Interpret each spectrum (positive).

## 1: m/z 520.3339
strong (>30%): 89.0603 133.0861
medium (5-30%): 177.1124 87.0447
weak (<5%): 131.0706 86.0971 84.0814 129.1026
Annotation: Level 2: undecaethylene glycol | C22H46O12 | [M+NH4]+ | OCCOCCOCCOCCOCCOCCOCCOCCOCCOCCOCCO. Belongs to Organooxygen compounds. Retention time: 9.8 min.
Peak formulas, by exact mass: m/z 177.1124 C8H17O4+ (*CCOCCOCCOCCO) | m/z 133.0861 C6H13O3+ (*CCOCCOCCO) | m/z 131.0706 C6H11O3+ | m/z 89.0603 C4H9O2+ (*CCOCCO) | m/z 87.0447 C4H7O2+

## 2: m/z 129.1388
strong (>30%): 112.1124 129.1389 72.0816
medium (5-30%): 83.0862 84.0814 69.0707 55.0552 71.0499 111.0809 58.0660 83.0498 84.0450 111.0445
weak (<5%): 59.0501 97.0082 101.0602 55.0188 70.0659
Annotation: Ion formula C7H17N2+; adduct and structure open. Possibly formed in the source. (p = 1.00). Retention time: 10.0 min.
Peak formulas, by exact mass: m/z 129.1389 precursor | m/z 112.1124 C7H14N+ loss of NH3 | m/z 84.0814 C5H10N+ loss of C2H7N | m/z 83.0862 C6H11+ loss of CH6N2 | m/z 72.0816 C4H10N+ loss of C3H7N | m/z 69.0707 C5H9+ loss of C2H8N2 | m/z 58.0660 C3H8N+ loss of C4H9N | m/z 55.0552 C4H7+ loss of C3H10N2

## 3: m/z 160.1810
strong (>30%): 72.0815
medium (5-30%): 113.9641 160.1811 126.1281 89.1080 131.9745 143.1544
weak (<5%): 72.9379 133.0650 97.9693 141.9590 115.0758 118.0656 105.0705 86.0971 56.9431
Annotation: Ion formula C8H22N3+; adduct and structure open. Likely class: Organonitrogen compounds. (p = 1.00). Retention time: 10.0 min.
Peak formulas, by exact mass: m/z 160.1811 precursor | m/z 143.1544 C8H19N2+ loss of NH3 | m/z 89.1080 C4H13N2+ loss of C4H9N | m/z 72.0815 C4H10N+ loss of C4H12N2

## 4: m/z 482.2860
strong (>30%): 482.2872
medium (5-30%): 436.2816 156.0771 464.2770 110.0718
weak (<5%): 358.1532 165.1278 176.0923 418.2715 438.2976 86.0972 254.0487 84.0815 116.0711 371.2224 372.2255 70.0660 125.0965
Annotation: Ion formula C24H40N3O7+; adduct and structure open. (p = 0.93). Retention time: 10.2 min.
Peak formulas, by exact mass: m/z 482.2872 precursor | m/z 464.2770 C24H38N3O6+ loss of H2O | m/z 438.2976 C23H40N3O5+ loss of CO2 | m/z 436.2816 C23H38N3O5+ loss of CH2O2 | m/z 418.2715 C23H36N3O4+ loss of CH2O2 + H2O | m/z 372.2255 C18H32N2O6+• | m/z 371.2224 C23H31O4+ | m/z 176.0923 C7H14NO4+ | m/z 165.1278 C11H17O+ | m/z 156.0771 C6H10N3O2+ | m/z 125.0965 C8H13O+ | m/z 116.0711 C5H10NO2+ | m/z 110.0718 C5H8N3+ | m/z 86.0972 C5H12N+ | m/z 84.0815 C5H10N+ | m/z 70.0660 C4H8N+

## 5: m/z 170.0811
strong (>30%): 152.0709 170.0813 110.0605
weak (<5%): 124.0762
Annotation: C8H12NO3+; most likely C8H11NO3 as [M+H]+. No structure assigned. (p = 0.86). Retention time: 10.2 min.
Peak formulas, by exact mass: m/z 170.0813 precursor | m/z 152.0709 C8H10NO2+ loss of H2O | m/z 110.0605 C6H8NO+ loss of C2H4O2

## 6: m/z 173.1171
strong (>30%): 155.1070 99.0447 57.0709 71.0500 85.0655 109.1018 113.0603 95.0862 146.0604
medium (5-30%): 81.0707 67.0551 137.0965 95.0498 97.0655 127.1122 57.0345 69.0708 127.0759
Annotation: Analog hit: 10-Hydroxydecanoic acid | O=C(O)CCCCCCCCCO | [M+H-H2O]+ | delta +1.9793 | +O -CH2. Ion formula C9H17O3+. The formula is firmer than the structure. Retention time: 10.4 min.
Peak formulas, by exact mass: m/z 155.1070 C9H15O2+ loss of H2O | m/z 137.0965 C9H13O+ loss of 2 H2O | m/z 113.0603 C6H9O2+ loss of C3H8O | m/z 109.1018 C8H13+ loss of CH2O2 + H2O | m/z 99.0447 C5H7O2+ loss of C4H10O | m/z 97.0655 C6H9O+ loss of C3H8O2 | m/z 95.0862 C7H11+ loss of C2H6O3 | m/z 95.0498 C6H7O+ loss of C3H10O2 | m/z 85.0655 C5H9O+ loss of C4H8O2 | m/z 81.0707 C6H9+ loss of C3H8O3 | m/z 71.0500 C4H7O+ | m/z 69.0708 C5H9+ | m/z 67.0551 C5H7+ | m/z 57.0709 C4H9+ | m/z 57.0345 C3H5O+

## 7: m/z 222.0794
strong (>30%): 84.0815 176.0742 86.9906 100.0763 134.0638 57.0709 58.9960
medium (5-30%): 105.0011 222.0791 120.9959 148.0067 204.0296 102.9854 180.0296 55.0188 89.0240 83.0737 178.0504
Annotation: C8H16NO4S+; most likely C8H15NO4S as [M+H]+. No structure assigned. (p = 0.90). Retention time: 10.4 min.
Peak formulas, by exact mass: m/z 222.0791 precursor | m/z 176.0742 C7H14NO2S+ loss of CH2O2 | m/z 148.0067 C4H6NO3S+ loss of C4H10O | m/z 134.0638 C5H12NOS+ loss of C3H4O3 | m/z 120.9959 C3H5O3S+ | m/z 105.0011 C3H5O2S+ | m/z 102.9854 C3H3O2S+ | m/z 100.0763 C5H10NO+ | m/z 89.0240 C3H5O3+ | m/z 86.9906 C3H3OS+ | m/z 84.0815 C5H10N+ | m/z 58.9960 C2H3S+ | m/z 57.0709 C4H9+ | m/z 55.0188 C3H3O+

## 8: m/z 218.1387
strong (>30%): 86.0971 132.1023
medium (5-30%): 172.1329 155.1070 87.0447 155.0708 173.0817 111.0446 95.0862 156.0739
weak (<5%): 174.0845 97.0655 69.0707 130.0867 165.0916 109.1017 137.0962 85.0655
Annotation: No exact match. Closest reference: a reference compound, CCCCC(=O)NC(CC(C)C)C(=O)O ([M+H]+ 216.1594), shifted by +1.9793 (+O -CH2). So [M+H]+ of C10H19NO4. Treat the relationship as a lead only. Retention time: 10.4 min.
Peak formulas, by exact mass: m/z 173.0817 C8H13O4+ loss of C2H7N | m/z 155.1070 C9H15O2+ loss of CH5NO2 | m/z 155.0708 C8H11O3+ loss of C2H9NO | m/z 137.0962 C9H13O+ loss of CH7NO3 | m/z 132.1023 C6H14NO2+ loss of C4H6O2 | m/z 111.0446 C6H7O2+ | m/z 109.1017 C8H13+ | m/z 97.0655 C6H9O+ | m/z 95.0862 C7H11+ | m/z 87.0447 C4H7O2+ | m/z 86.0971 C5H12N+ | m/z 85.0655 C5H9O+ | m/z 69.0707 C5H9+

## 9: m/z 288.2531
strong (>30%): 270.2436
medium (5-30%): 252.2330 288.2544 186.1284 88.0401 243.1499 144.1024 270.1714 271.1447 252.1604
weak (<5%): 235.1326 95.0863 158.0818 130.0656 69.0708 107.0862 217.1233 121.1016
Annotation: C16H34NO3+; most likely C16H33NO3 as [M+H]+. No structure assigned. (p = 0.76). Retention time: 10.4 min.
Peak formulas, by exact mass: m/z 288.2544 precursor | m/z 270.2436 C16H32NO2+ loss of H2O | m/z 252.2330 C16H30NO+ loss of 2 H2O | m/z 144.1024 C7H14NO2+ | m/z 95.0863 C7H11+ | m/z 88.0401 C3H6NO2+
Candidates for C16H33NO3 [M+H]+, with the chance of each: 3-hydroxy-N-(2-hydroxyethyl)tetradecanamide, CCCCCCCCCCCC(O)CC(=O)NCCO (in silico): 0.11 | 2-(hydroxymethyl)-5-undecylpyrrolidine-3,4-diol, CCCCCCCCCCCC1NC(CO)C(O)C1O: 0.06 | Prosopinine, CCC(O)CCCCCCCC1CCC(O)C(CO)N1: 0.04 | something else: 0.79

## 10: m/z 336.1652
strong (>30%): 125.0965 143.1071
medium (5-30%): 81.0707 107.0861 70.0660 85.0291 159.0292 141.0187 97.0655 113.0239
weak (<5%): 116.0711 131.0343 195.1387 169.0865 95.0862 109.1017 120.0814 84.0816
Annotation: Ion formula C14H26NO8+; adduct and structure open. (p = 1.00). Retention time: 10.5 min.
Peak formulas, by exact mass: m/z 159.0292 C6H7O5+ | m/z 143.1071 C8H15O2+ | m/z 141.0187 C6H5O4+ | m/z 125.0965 C8H13O+ | m/z 113.0239 C5H5O3+ | m/z 107.0861 C8H11+ | m/z 97.0655 C6H9O+ | m/z 85.0291 C4H5O2+ | m/z 81.0707 C6H9+

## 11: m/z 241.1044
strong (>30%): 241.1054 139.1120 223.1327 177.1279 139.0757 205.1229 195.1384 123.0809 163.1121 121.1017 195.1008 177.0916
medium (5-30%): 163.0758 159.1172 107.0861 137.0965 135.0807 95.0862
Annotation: Ion formula C10H18NaO5+; adduct and structure open. This ion alone may not settle the call. (p = 0.90). Retention time: 10.6 min.
Peak formulas, by exact mass: m/z 241.1054 precursor | m/z 195.1008 C9H16NaO3+ loss of CH2O2 | m/z 163.0758 C10H11O2+ loss of H7NaO3 | m/z 139.1120 C9H15O+ | m/z 139.0757 C8H11O2+ | m/z 137.0965 C9H13O+ | m/z 135.0807 C9H11O+ | m/z 123.0809 C8H11O+ | m/z 121.1017 C9H13+ | m/z 107.0861 C8H11+ | m/z 95.0862 C7H11+

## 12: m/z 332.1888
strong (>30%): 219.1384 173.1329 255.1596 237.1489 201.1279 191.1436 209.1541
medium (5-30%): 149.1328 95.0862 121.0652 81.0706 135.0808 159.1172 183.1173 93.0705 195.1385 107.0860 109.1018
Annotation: Ion formula C16H30NO4S+; adduct and structure open. (p = 0.90). Retention time: 10.6 min.
Peak formulas, by exact mass: m/z 255.1596 C14H23O4+ loss of C2H7NS | m/z 237.1489 C14H21O3+ loss of C2H9NOS | m/z 219.1384 C14H19O2+ | m/z 209.1541 C13H21O2+ | m/z 201.1279 C14H17O+ | m/z 195.1385 C12H19O2+ | m/z 191.1436 C13H19O+ | m/z 183.1173 C14H15+ | m/z 173.1329 C13H17+ | m/z 159.1172 C12H15+ | m/z 149.1328 C11H17+ | m/z 135.0808 C9H11O+ | m/z 121.0652 C8H9O+ | m/z 109.1018 C8H13+ | m/z 107.0860 C8H11+ | m/z 95.0862 C7H11+ | m/z 93.0705 C7H9+ | m/z 81.0706 C6H9+

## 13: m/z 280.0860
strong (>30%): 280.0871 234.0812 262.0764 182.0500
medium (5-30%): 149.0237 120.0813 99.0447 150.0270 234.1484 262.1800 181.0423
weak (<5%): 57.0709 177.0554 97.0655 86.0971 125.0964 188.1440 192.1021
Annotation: C11H14N5O2S+; most likely C11H13N5O2S as [M+H]+. No structure assigned. Likely class: Imidazopyrimidines. (p = 0.94). Retention time: 10.7 min.
Peak formulas, by exact mass: m/z 280.0871 precursor | m/z 262.0764 C11H12N5OS+ loss of H2O | m/z 234.0812 C10H12N5S+ loss of CH2O2 | m/z 182.0500 C6H8N5S+ loss of C5H6O2 | m/z 125.0964 C8H13O+ | m/z 120.0813 C8H10N+ | m/z 99.0447 C5H7O2+ | m/z 97.0655 C6H9O+ | m/z 57.0709 C4H9+
Candidates for C11H13N5O2S [M+H]+, with the chance of each: CSc1nc(NCC=C(C)C(=O)O)c2[nH]cnc2n1 (in silico): 0.22 | something else: 0.78

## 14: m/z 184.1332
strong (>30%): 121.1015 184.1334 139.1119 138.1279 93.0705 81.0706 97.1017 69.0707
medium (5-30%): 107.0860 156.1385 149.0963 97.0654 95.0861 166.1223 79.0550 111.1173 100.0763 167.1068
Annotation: Ion formula C10H18NO2+; adduct and structure open. (p = 1.00). Retention time: 10.8 min.
Peak formulas, by exact mass: m/z 184.1334 precursor | m/z 167.1068 C10H15O2+ loss of NH3 | m/z 156.1385 C9H18NO+ loss of CO | m/z 149.0963 C10H13O+ loss of H2O + NH3 | m/z 139.1119 C9H15O+ loss of CH3NO | m/z 138.1279 C9H16N+ loss of CH2O2 | m/z 121.1015 C9H13+ loss of CH5NO2 | m/z 111.1173 C8H15+ loss of C2H3NO2 | m/z 107.0860 C8H11+ loss of C2H7NO2 | m/z 100.0763 C5H10NO+ loss of C5H8O | m/z 97.1017 C7H13+ loss of C3H5NO2 | m/z 97.0654 C6H9O+ loss of C4H9NO | m/z 95.0861 C7H11+ loss of C3H7NO2 | m/z 93.0705 C7H9+ loss of C3H9NO2 | m/z 81.0706 C6H9+ | m/z 79.0550 C6H7+ | m/z 69.0707 C5H9+

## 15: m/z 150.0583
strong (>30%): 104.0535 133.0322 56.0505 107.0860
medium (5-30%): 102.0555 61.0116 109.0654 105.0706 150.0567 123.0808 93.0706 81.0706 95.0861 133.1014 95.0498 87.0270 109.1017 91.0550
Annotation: Ion formula C5H12NO2S+; adduct and structure open. Likely class: Carboxylic acids and derivatives. Possibly formed in the source. (p = 1.00). Retention time: 10.8 min.
Peak formulas, by exact mass: m/z 133.0322 C5H9O2S+ loss of NH3 | m/z 104.0535 C4H10NS+ loss of CH2O2 | m/z 102.0555 C4H8NO2+ loss of CH4S | m/z 87.0270 C4H7S+ loss of CH5NO2 | m/z 61.0116 C2H5S+ loss of C3H7NO2 | m/z 56.0505 C3H6N+ loss of C2H6O2S

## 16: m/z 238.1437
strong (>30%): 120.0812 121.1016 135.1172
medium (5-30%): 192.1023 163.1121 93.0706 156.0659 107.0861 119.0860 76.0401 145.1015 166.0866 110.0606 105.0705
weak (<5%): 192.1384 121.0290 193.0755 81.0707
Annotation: Tentative composition C13H20NO3+. (p = 0.63). Retention time: 10.9 min.
Peak formulas, by exact mass: m/z 192.1023 C11H14NO2+ loss of C2H6O | m/z 166.0866 C9H12NO2+ loss of C4H8O | m/z 163.1121 C11H15O+ loss of C2H5NO2 | m/z 156.0659 C7H10NO3+ loss of C6H10 | m/z 145.1015 C11H13+ loss of C2H7NO3 | m/z 135.1172 C10H15+ | m/z 121.1016 C9H13+ | m/z 120.0812 C8H10N+ | m/z 119.0860 C9H11+ | m/z 110.0606 C6H8NO+ | m/z 107.0861 C8H11+ | m/z 105.0705 C8H9+ | m/z 93.0706 C7H9+ | m/z 76.0401 C2H6NO2+

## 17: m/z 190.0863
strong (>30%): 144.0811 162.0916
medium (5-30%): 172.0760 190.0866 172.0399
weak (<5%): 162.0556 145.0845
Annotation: Ion formula C11H12NO2+; adduct and structure open. Possibly formed in the source. (p = 1.00). Retention time: 10.9 min.
Peak formulas, by exact mass: m/z 190.0866 precursor | m/z 172.0760 C11H10NO+ loss of H2O | m/z 162.0916 C10H12NO+ loss of CO | m/z 162.0556 C9H8NO2+ loss of C2H4 | m/z 144.0811 C10H10N+ loss of CH2O2

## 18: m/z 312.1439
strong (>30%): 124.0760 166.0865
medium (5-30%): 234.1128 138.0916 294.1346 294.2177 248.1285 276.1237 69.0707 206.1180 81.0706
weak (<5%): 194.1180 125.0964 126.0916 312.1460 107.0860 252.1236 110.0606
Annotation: Ion formula C15H22NO6+; adduct and structure open. (p = 0.99). Retention time: 10.9 min.
Peak formulas, by exact mass: m/z 312.1460 precursor | m/z 294.1346 C15H20NO5+ loss of H2O | m/z 276.1237 C15H18NO4+ loss of 2 H2O | m/z 248.1285 C14H18NO3+ loss of CH2O2 + H2O | m/z 234.1128 C13H16NO3+ loss of C2H6O3 | m/z 206.1180 C12H16NO2+ | m/z 166.0865 C9H12NO2+ | m/z 138.0916 C8H12NO+ | m/z 124.0760 C7H10NO+ | m/z 81.0706 C6H9+ | m/z 69.0707 C5H9+

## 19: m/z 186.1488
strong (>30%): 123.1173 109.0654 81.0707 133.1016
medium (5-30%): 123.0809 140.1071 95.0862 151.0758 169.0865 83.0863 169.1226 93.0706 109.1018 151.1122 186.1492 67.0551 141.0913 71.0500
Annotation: Ion formula C10H20NO2+; adduct and structure open. (p = 0.99). Retention time: 10.9 min.
Peak formulas, by exact mass: m/z 186.1492 precursor | m/z 169.1226 C10H17O2+ loss of NH3 | m/z 151.1122 C10H15O+ loss of H2O + NH3 | m/z 141.0913 C8H13O2+ loss of C2H7N | m/z 140.1071 C8H14NO+ loss of C2H6O | m/z 133.1016 C10H13+ loss of 2 H2O + NH3 | m/z 123.1173 C9H15+ loss of CH5NO2 | m/z 123.0809 C8H11O+ loss of C2H9NO | m/z 109.1018 C8H13+ loss of C2H7NO2 | m/z 109.0654 C7H9O+ loss of C3H11NO | m/z 95.0862 C7H11+ loss of C3H9NO2 | m/z 93.0706 C7H9+ loss of C3H11NO2 | m/z 83.0863 C6H11+ | m/z 81.0707 C6H9+ | m/z 71.0500 C4H7O+ | m/z 67.0551 C5H7+

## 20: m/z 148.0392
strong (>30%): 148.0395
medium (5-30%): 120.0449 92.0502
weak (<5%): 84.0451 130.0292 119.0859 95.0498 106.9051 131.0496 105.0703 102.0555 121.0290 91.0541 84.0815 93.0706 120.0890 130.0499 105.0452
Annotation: Ion formula C8H6NO2+; adduct and structure open. (p = 0.94). Retention time: 11.0 min.
Peak formulas, by exact mass: m/z 148.0395 precursor | m/z 121.0290 C7H5O2+ loss of HCN | m/z 120.0449 C7H6NO+ loss of CO | m/z 92.0502 C6H6N+ loss of C2O2

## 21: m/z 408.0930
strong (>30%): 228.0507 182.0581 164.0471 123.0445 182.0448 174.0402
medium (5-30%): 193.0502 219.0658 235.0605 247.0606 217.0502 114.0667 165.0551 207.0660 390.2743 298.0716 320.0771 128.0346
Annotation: Level 4: C18H18NO10+. Retention time: 11.1 min.
Peak formulas, by exact mass: m/z 320.0771 C15H14NO7+ loss of C3H4O3 | m/z 298.0716 C16H12NO5+ | m/z 247.0606 C13H11O5+ | m/z 235.0605 C12H11O5+ | m/z 228.0507 C9H10NO6+ | m/z 219.0658 C12H11O4+ | m/z 217.0502 C12H9O4+ | m/z 207.0660 C11H11O4+ | m/z 193.0502 C10H9O4+ | m/z 182.0581 C9H10O4+• | m/z 182.0448 C8H8NO4+ | m/z 174.0402 C6H8NO5+ | m/z 165.0551 C9H9O3+ | m/z 164.0471 C9H8O3+• | m/z 128.0346 C5H6NO3+ | m/z 123.0445 C7H7O2+

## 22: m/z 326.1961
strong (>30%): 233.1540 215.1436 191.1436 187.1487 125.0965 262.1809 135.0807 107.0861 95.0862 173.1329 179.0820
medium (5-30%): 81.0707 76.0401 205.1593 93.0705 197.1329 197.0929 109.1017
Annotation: Ion formula C17H28NO5+; adduct and structure open. (p = 0.98). Retention time: 11.2 min.
Peak formulas, by exact mass: m/z 262.1809 C16H24NO2+ loss of CH2O2 + H2O | m/z 233.1540 C15H21O2+ loss of C2H7NO3 | m/z 215.1436 C15H19O+ | m/z 205.1593 C14H21O+ | m/z 197.1329 C15H17+ | m/z 191.1436 C13H19O+ | m/z 187.1487 C14H19+ | m/z 173.1329 C13H17+ | m/z 135.0807 C9H11O+ | m/z 125.0965 C8H13O+ | m/z 109.1017 C8H13+ | m/z 107.0861 C8H11+ | m/z 95.0862 C7H11+ | m/z 93.0705 C7H9+ | m/z 81.0707 C6H9+ | m/z 76.0401 C2H6NO2+

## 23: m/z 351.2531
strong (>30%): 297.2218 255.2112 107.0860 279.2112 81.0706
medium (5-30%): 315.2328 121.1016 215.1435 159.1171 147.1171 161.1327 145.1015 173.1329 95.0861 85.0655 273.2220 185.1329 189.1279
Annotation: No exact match. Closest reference: Alfaxalone, CC(=O)C1CCC2C3CCC4CC(O)CCC4(C)C3C(=O)CC12C ([M+H]+ 333.2424), shifted by +18.0106 (+H2O). That gives C21H35O4+. Treat the relationship as a lead only. Retention time: 11.3 min.
Peak formulas, by exact mass: m/z 315.2328 C21H31O2+ loss of 2 H2O | m/z 297.2218 C21H29O+ loss of 3 H2O | m/z 279.2112 C21H27+ loss of H8O4 | m/z 273.2220 C19H29O+ loss of C2H6O3 | m/z 255.2112 C19H27+ loss of C2H8O4 | m/z 189.1279 C13H17O+ | m/z 185.1329 C14H17+ | m/z 173.1329 C13H17+ | m/z 159.1171 C12H15+ | m/z 147.1171 C11H15+ | m/z 145.1015 C11H13+ | m/z 121.1016 C9H13+ | m/z 107.0860 C8H11+ | m/z 95.0861 C7H11+ | m/z 85.0655 C5H9O+ | m/z 81.0706 C6H9+

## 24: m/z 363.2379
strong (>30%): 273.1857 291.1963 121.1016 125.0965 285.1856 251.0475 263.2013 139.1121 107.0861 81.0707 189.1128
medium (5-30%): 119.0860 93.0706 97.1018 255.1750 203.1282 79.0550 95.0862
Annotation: C18H35O7+; most likely C18H34O7 as [M+H]+. No structure assigned. (p = 0.97). Retention time: 11.3 min.
Peak formulas, by exact mass: m/z 291.1963 C18H27O3+ loss of H8O4 | m/z 273.1857 C18H25O2+ loss of H10O5 | m/z 263.2013 C17H27O2+ | m/z 203.1282 C10H19O4+ | m/z 189.1128 C9H17O4+ | m/z 139.1121 C9H15O+ | m/z 125.0965 C8H13O+ | m/z 121.1016 C9H13+ | m/z 119.0860 C9H11+ | m/z 107.0861 C8H11+ | m/z 97.1018 C7H13+ | m/z 95.0862 C7H11+ | m/z 93.0706 C7H9+ | m/z 81.0707 C6H9+ | m/z 79.0550 C6H7+

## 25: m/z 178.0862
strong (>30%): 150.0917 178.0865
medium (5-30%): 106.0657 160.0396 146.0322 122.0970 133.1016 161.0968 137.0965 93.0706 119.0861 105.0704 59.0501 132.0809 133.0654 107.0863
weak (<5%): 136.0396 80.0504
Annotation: Ion formula C10H12NO2+; adduct and structure open. (p = 1.00). Retention time: 11.3 min.
Peak formulas, by exact mass: m/z 178.0865 precursor | m/z 150.0917 C9H12NO+ loss of CO | m/z 136.0396 C7H6NO2+ loss of C3H6 | m/z 133.0654 C9H9O+ loss of CH3NO | m/z 132.0809 C9H10N+ loss of CH2O2 | m/z 122.0970 C8H12N+ loss of C2O2 | m/z 119.0861 C9H11+ loss of CHNO2 | m/z 107.0863 C8H11+ loss of C2HNO2 | m/z 106.0657 C7H8N+ loss of C3H4O2 | m/z 105.0704 C8H9+ loss of C2H3NO2 | m/z 93.0706 C7H9+ loss of C3H3NO2 | m/z 80.0504 C5H6N+ loss of C5H6O2 | m/z 59.0501 C3H7O+

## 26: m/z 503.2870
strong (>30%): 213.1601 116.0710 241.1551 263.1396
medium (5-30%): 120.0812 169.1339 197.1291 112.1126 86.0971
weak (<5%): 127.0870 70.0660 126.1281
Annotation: Ion formula C26H39N4O6+; adduct and structure open. (p = 0.96). Retention time: 11.4 min.
Peak formulas, by exact mass: m/z 263.1396 C14H19N2O3+ | m/z 241.1551 C12H21N2O3+ | m/z 213.1601 C11H21N2O2+ | m/z 197.1291 C10H17N2O2+ | m/z 169.1339 C9H17N2O+ | m/z 127.0870 C6H11N2O+ | m/z 120.0812 C8H10N+ | m/z 116.0710 C5H10NO2+ | m/z 112.1126 C7H14N+ | m/z 86.0971 C5H12N+

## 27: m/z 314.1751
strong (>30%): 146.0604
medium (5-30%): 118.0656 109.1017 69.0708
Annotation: Ion formula C19H24NO3+; adduct and structure open. (p = 0.98). Retention time: 11.5 min.
Peak formulas, by exact mass: m/z 146.0604 C9H8NO+ | m/z 118.0656 C8H8N+ | m/z 109.1017 C8H13+ | m/z 69.0708 C5H9+

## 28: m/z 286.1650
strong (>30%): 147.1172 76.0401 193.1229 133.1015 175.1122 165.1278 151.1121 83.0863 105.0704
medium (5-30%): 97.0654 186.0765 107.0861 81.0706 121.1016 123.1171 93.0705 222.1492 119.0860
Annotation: C14H24NO5+; most likely C14H23NO5 as [M+H]+. No structure assigned. Likely class: Carboxylic acids and derivatives. (p = 0.80). Retention time: 11.6 min.
Peak formulas, by exact mass: m/z 222.1492 C13H20NO2+ loss of CH2O2 + H2O | m/z 193.1229 C12H17O2+ loss of C2H7NO3 | m/z 186.0765 C8H12NO4+ | m/z 175.1122 C12H15O+ | m/z 165.1278 C11H17O+ | m/z 151.1121 C10H15O+ | m/z 147.1172 C11H15+ | m/z 133.1015 C10H13+ | m/z 123.1171 C9H15+ | m/z 121.1016 C9H13+ | m/z 119.0860 C9H11+ | m/z 107.0861 C8H11+ | m/z 105.0704 C8H9+ | m/z 97.0654 C6H9O+ | m/z 93.0705 C7H9+ | m/z 83.0863 C6H11+ | m/z 81.0706 C6H9+ | m/z 76.0401 C2H6NO2+

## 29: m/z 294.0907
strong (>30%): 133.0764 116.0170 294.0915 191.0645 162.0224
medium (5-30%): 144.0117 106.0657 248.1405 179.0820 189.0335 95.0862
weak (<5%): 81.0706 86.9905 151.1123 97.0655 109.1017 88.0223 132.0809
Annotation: Level 4: C13H15N3O3S | [M+H]+. Retention time: 11.6 min.
Peak formulas, by exact mass: m/z 294.0915 precursor | m/z 191.0645 C10H11N2S+ | m/z 189.0335 C6H9N2O3S+ | m/z 179.0820 C9H11N2O2+ | m/z 162.0224 C5H8NO3S+ | m/z 144.0117 C5H6NO2S+ | m/z 133.0764 C8H9N2+ | m/z 116.0170 C4H6NOS+ | m/z 106.0657 C7H8N+ | m/z 95.0862 C7H11+

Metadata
Species: Mus musculus
MS platform: Q-Exactive
Study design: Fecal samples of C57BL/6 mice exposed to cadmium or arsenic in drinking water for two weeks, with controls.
Strain: C57BL/6
Material: feces
Method: nanoLC Q-Exactive positive DDA
Medium: drinking water
Time: 2 weeks exposure
Project: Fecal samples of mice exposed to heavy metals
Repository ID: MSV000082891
